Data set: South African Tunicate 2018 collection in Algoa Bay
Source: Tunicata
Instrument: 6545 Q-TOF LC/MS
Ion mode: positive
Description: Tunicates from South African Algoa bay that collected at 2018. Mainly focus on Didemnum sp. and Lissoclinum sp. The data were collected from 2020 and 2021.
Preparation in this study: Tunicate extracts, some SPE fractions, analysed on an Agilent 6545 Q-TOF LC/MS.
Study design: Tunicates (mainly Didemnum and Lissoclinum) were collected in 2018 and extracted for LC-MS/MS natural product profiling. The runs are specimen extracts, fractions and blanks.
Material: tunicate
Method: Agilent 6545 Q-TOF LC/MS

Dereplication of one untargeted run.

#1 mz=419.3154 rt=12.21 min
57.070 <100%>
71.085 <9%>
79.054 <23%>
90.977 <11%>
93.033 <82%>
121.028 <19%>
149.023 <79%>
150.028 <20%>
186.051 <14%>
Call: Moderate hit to Diisononyl phthalate, CC(C)CCCCCCOC(=O)c1ccccc1C(=O)OCCCCCCC(C)C; C26H42O4 as [M+H]+. The formula is firmer than the structure.
Fragment ions: m/z 57.070 C4H9+ | m/z 71.085 C5H11+ | m/z 93.033 C6H5O+ | m/z 121.028 C7H5O2+ | m/z 149.023 C8H5O3+

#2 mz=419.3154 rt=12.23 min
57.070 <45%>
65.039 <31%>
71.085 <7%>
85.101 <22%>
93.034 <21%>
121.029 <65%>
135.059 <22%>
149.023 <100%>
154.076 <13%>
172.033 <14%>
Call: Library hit: Diisononyl phthalate; C26H42O4; [M+H]+; CC(C)CCCCCCOC(=O)c1ccccc1C(=O)OCCCCCCC(C)C. No standard was run, so an isomer is possible.
Fragment ions: m/z 57.070 C4H9+ | m/z 65.039 C5H5+ | m/z 85.101 C6H13+ | m/z 93.034 C6H5O+ | m/z 121.029 C7H5O2+ | m/z 149.023 C8H5O3+

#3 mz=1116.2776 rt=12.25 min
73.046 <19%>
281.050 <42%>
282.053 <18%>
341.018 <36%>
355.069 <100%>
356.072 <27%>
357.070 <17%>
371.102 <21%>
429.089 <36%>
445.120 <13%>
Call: No annotation.

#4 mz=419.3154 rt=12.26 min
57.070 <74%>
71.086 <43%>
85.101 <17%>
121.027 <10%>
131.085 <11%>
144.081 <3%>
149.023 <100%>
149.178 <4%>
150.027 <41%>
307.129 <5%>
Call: Level 2: Diisononyl phthalate | C26H42O4 | [M+H]+ | CC(C)CCCCCCOC(=O)c1ccccc1C(=O)OCCCCCCC(C)C Could also be Maxacalcitol (C=C1C(=CC=C2CCCC3(C)C2CCC3C(C)OCCC(C)(C)O)CC(O)CC1O).
Fragment ions: m/z 57.070 C4H9+ | m/z 71.086 C5H11+ | m/z 85.101 C6H13+ | m/z 149.023 C8H5O3+

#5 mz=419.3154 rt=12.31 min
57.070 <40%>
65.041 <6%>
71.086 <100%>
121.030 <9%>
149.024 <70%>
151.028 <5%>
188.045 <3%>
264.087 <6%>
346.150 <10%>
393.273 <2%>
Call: Neutral formula C26H42O4 ([M+H]+); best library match Diisononyl phthalate, SMILES CC(C)CCCCCCOC(=O)c1ccccc1C(=O)OCCCCCCC(C)C. Isomers are not excluded.
Fragment ions: m/z 57.070 C4H9+ | m/z 71.086 C5H11+ | m/z 149.024 C8H5O3+

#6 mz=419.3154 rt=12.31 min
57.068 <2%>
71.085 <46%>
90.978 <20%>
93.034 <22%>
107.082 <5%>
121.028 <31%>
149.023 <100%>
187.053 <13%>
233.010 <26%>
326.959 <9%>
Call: Likely formula C26H42O4 ([M+H]+, ion C26H43O4+). Estimated probability 0.94.
Fragment ions: m/z 71.085 C5H11+ | m/z 93.034 C6H5O+ | m/z 121.028 C7H5O2+ | m/z 149.023 C8H5O3+
Ranked candidates for C26H42O4 [M+H]+: 0.26 Diisononyl phthalate, CC(C)CCCCCCOC(=O)c1ccccc1C(=O)OCCCCCCC(C)C | 0.05 Octyl decyl phthalate, CCCCCCCCCCOC(=O)c1ccccc1C(=O)OCCCCCCCC | 0.04 Dinonyl phthalate, CCCCCCCCCOC(=O)c1ccccc1C(=O)OCCCCCCCCC | 0.65 something else

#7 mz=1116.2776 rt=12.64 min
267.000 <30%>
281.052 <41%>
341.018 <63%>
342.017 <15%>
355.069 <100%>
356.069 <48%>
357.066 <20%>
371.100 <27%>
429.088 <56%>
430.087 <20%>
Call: Unassigned.

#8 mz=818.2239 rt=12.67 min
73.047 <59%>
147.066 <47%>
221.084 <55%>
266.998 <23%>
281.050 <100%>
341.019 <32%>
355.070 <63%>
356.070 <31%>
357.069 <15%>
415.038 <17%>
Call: Unassigned.

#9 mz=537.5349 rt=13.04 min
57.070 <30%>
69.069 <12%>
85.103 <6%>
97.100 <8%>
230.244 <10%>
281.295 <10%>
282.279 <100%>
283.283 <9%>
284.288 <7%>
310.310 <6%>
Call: Likely formula C34H68N2O2 ([M+H]+, ion C34H69N2O2+). Estimated probability 0.94.
Fragment ions: m/z 57.070 C4H9+ | m/z 69.069 C5H9+ | m/z 97.100 C7H13+ | m/z 281.295 C18H37N2+ | m/z 282.279 C18H36NO+ | m/z 310.310 C20H40NO+
Ranked candidates for C34H68N2O2 [M+H]+: 0.50 N-[2-(hexadecanoylamino)ethyl]hexadecanamide, CCCCCCCCCCCCCCCC(=O)NCCNC(=O)CCCCCCCCCCCCCCC | 0.50 something else

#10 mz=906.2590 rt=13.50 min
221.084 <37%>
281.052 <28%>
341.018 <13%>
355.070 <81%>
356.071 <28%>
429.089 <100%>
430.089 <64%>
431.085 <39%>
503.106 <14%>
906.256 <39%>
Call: No confident match or formula.

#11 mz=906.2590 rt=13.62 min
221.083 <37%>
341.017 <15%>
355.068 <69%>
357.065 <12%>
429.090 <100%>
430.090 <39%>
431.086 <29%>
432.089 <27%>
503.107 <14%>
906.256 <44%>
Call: Unassigned.

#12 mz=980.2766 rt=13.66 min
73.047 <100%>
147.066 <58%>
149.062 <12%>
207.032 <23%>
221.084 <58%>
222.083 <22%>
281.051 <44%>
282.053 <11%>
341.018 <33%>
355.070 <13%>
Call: Not annotated.

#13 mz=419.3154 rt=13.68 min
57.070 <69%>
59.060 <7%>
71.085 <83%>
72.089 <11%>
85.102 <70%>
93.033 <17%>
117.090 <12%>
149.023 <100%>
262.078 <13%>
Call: The ion is best explained as C26H43O4+.
Fragment ions: m/z 57.070 C4H9+ | m/z 71.085 C5H11+ | m/z 85.102 C6H13+ | m/z 93.033 C6H5O+ | m/z 117.090 C6H13O2+ | m/z 149.023 C8H5O3+

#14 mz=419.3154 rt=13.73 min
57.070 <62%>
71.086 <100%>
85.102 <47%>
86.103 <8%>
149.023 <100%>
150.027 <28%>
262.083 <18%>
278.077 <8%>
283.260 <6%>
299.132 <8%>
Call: [M+H]+, C26H42O4, CC(C)CCCCCCOC(=O)c1ccccc1C(=O)OCCCCCCC(C)C, Diisononyl phthalate [level 2] Regioisomers cannot be ruled out by MS2.
Fragment ions: m/z 57.070 C4H9+ | m/z 71.086 C5H11+ | m/z 85.102 C6H13+ | m/z 149.023 C8H5O3+

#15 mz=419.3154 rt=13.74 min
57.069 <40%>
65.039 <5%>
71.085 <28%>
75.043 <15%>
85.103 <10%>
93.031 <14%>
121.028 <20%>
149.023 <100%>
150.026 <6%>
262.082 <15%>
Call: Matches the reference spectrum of Diisononyl phthalate. Formula C26H42O4, ion [M+H]+, structure CC(C)CCCCCCOC(=O)c1ccccc1C(=O)OCCCCCCC(C)C. Regioisomers cannot be ruled out by MS2.
Fragment ions: m/z 57.069 C4H9+ | m/z 65.039 C5H5+ | m/z 71.085 C5H11+ | m/z 121.028 C7H5O2+ | m/z 149.023 C8H5O3+

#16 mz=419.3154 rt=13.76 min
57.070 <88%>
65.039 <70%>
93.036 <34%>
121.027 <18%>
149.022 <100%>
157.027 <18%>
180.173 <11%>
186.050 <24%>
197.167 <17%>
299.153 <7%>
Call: [M+H]+ of Diisononyl phthalate (C26H42O4); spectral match. CC(C)CCCCCCOC(=O)c1ccccc1C(=O)OCCCCCCC(C)C Stereochemistry is not determined.
Fragment ions: m/z 57.070 C4H9+ | m/z 65.039 C5H5+

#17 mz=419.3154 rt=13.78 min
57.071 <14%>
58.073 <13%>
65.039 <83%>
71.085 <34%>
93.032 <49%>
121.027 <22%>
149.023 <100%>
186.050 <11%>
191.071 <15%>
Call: Putatively Diisononyl phthalate (C26H42O4, [M+H]+): c1cccc(C(=O)OCCCCCCC(C)C)c1C(=O)OCCCCCCC(C)C Stereochemistry is not determined.
Fragment ions: m/z 65.039 C5H5+ | m/z 71.085 C5H11+ | m/z 93.032 C6H5O+ | m/z 149.023 C8H5O3+

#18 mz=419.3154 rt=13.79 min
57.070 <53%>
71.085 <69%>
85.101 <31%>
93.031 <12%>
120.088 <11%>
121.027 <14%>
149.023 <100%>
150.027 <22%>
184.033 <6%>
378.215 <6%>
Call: Diisononyl phthalate, C26H42O4, [M+H]+, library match (level 2). SMILES CC(C)CCCCCCOC(=O)c1ccccc1C(=O)OCCCCCCC(C)C Ambiguous: Maxacalcitol (C=C1C(=CC=C2CCCC3(C)C2CCC3C(C)OCCC(C)(C)O)CC(O)CC1O) fits too.
Fragment ions: m/z 57.070 C4H9+ | m/z 71.085 C5H11+ | m/z 85.101 C6H13+ | m/z 149.023 C8H5O3+

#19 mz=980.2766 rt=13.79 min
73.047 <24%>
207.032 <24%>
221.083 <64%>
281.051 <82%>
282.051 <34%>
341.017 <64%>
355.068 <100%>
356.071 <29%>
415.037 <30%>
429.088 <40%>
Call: No annotation.

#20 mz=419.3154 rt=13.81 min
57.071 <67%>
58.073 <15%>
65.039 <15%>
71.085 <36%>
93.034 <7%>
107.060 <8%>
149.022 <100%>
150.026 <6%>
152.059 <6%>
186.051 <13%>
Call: C26H42O4, seen as [M+H]+. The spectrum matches Diisononyl phthalate, CC(C)CCCCCCOC(=O)c1ccccc1C(=O)OCCCCCCC(C)C (MSI level 2). Isomers are not excluded.
Fragment ions: m/z 57.071 C4H9+ | m/z 65.039 C5H5+ | m/z 71.085 C5H11+ | m/z 93.034 C6H5O+ | m/z 149.022 C8H5O3+

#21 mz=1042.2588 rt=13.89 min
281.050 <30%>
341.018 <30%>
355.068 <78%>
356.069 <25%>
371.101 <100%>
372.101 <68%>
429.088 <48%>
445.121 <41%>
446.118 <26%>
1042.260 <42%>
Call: No annotation.

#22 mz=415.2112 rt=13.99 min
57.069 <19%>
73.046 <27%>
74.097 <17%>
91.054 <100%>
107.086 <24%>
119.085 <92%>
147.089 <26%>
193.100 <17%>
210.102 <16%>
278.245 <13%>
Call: The ion is C24H31O6+. Estimated probability 0.91.
Fragment ions: m/z 57.069 C4H9+ | m/z 91.054 C7H7+ | m/z 107.086 C8H11+ | m/z 119.085 C9H11+
Ranked candidates for C24H32O7 [M+H-H2O]+: 0.30 Schizandrin, COc1cc2c(c(OC)c1OC)-c1c(cc(OC)c(OC)c1OC)CC(C)(O)C(C)C2 | 0.70 something else

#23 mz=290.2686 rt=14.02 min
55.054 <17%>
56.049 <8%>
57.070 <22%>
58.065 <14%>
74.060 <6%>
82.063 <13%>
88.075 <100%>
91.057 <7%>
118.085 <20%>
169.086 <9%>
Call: The ion is C16H36NO3+. Estimated probability 0.97.
Fragment ions: m/z 55.054 C4H7+ | m/z 56.049 C3H6N+ | m/z 57.070 C4H9+ | m/z 58.065 C3H8N+ | m/z 74.060 C3H8NO+ | m/z 88.075 C4H10NO+
Ranked candidates for C16H36NO3 [M]+: 0.30 dodecyl-hydroxy-bis(2-hydroxyethyl)azanium, CCCCCCCCCCCC[N+](O)(CCO)CCO | 0.70 something else

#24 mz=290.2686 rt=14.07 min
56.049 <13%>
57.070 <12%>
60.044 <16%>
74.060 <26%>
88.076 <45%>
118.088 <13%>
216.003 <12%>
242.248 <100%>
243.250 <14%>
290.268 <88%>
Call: The ion is C16H36NO3+. Estimated probability 0.99.
Fragment ions: m/z 56.049 C3H6N+ | m/z 57.070 C4H9+ | m/z 60.044 C2H6NO+ | m/z 74.060 C3H8NO+ | m/z 88.076 C4H10NO+ | m/z 242.248 C15H32NO+ (loss of CH4O2) | m/z 290.268 C16H36NO3+ (precursor)
Ranked candidates for C16H35NO3 [M+H]+: 0.38 N,N-bis(2-hydroxyethyl)dodecan-1-amine oxide, CCCCCCCCCCCC[N+]([O-])(CCO)CCO | 0.62 something else

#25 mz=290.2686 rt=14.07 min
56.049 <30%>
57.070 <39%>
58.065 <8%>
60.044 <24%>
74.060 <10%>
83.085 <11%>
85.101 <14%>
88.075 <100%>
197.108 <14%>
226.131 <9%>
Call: The ion is C16H36NO3+. Estimated probability 1.00.
Fragment ions: m/z 56.049 C3H6N+ | m/z 57.070 C4H9+ | m/z 58.065 C3H8N+ | m/z 60.044 C2H6NO+ | m/z 74.060 C3H8NO+ | m/z 83.085 C6H11+ | m/z 85.101 C6H13+ | m/z 88.075 C4H10NO+

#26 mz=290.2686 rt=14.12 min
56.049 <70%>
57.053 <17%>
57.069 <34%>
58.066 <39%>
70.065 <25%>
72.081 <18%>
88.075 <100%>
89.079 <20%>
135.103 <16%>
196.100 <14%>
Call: The ion is C16H36NO3+. Estimated probability 0.97.
Fragment ions: m/z 56.049 C3H6N+ | m/z 57.069 C4H9+ | m/z 58.066 C3H8N+ | m/z 70.065 C4H8N+ | m/z 72.081 C4H10N+ | m/z 88.075 C4H10NO+
Ranked candidates for C16H36NO3 [M]+: 0.30 dodecyl-hydroxy-bis(2-hydroxyethyl)azanium, CCCCCCCCCCCC[N+](O)(CCO)CCO | 0.70 something else

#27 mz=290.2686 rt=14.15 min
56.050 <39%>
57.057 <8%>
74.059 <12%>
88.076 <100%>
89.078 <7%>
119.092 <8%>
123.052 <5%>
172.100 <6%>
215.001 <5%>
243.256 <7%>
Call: The ion is C16H36NO3+. Estimated probability 0.97.
Fragment ions: m/z 56.050 C3H6N+ | m/z 88.076 C4H10NO+
Ranked candidates for C16H36NO3 [M]+: 0.30 dodecyl-hydroxy-bis(2-hydroxyethyl)azanium, CCCCCCCCCCCC[N+](O)(CCO)CCO | 0.70 something else

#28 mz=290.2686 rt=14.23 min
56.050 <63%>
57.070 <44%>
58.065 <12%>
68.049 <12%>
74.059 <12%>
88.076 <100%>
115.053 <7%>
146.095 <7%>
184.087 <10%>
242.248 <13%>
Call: The ion is C16H36NO3+. Estimated probability 1.00.
Fragment ions: m/z 56.050 C3H6N+ | m/z 57.070 C4H9+ | m/z 58.065 C3H8N+ | m/z 68.049 C4H6N+ | m/z 74.059 C3H8NO+ | m/z 88.076 C4H10NO+ | m/z 242.248 C15H32NO+ (loss of CH4O2)

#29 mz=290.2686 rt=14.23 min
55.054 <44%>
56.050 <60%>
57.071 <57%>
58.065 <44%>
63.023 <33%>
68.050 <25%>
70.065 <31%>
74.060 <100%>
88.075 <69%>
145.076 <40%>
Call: The ion is C16H36NO3+. Estimated probability 0.91.
Fragment ions: m/z 55.054 C4H7+ | m/z 56.050 C3H6N+ | m/z 57.071 C4H9+ | m/z 58.065 C3H8N+ | m/z 63.023 C5H3+ | m/z 68.050 C4H6N+ | m/z 70.065 C4H8N+ | m/z 74.060 C3H8NO+ | m/z 88.075 C4H10NO+
Ranked candidates for C16H35NO3 [M+H]+: 0.06 2-[decyl-[2-(2-hydroxyethoxy)ethyl]amino]ethanol, CCCCCCCCCCN(CCO)CCOCCO | 0.04 2-[2-hydroxyethyl(3-nonoxypropyl)amino]ethanol, CCCCCCCCCOCCCN(CCO)CCO | 0.90 something else

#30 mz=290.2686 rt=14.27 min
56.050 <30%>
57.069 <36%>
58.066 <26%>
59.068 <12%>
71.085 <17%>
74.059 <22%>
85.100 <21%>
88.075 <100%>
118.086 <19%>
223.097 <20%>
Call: The ion is C16H36NO3+. Estimated probability 0.97.
Fragment ions: m/z 56.050 C3H6N+ | m/z 57.069 C4H9+ | m/z 58.066 C3H8N+ | m/z 71.085 C5H11+ | m/z 85.100 C6H13+ | m/z 88.075 C4H10NO+ | m/z 118.086 C5H12NO2+
Ranked candidates for C16H36NO3 [M]+: 0.30 dodecyl-hydroxy-bis(2-hydroxyethyl)azanium, CCCCCCCCCCCC[N+](O)(CCO)CCO | 0.70 something else
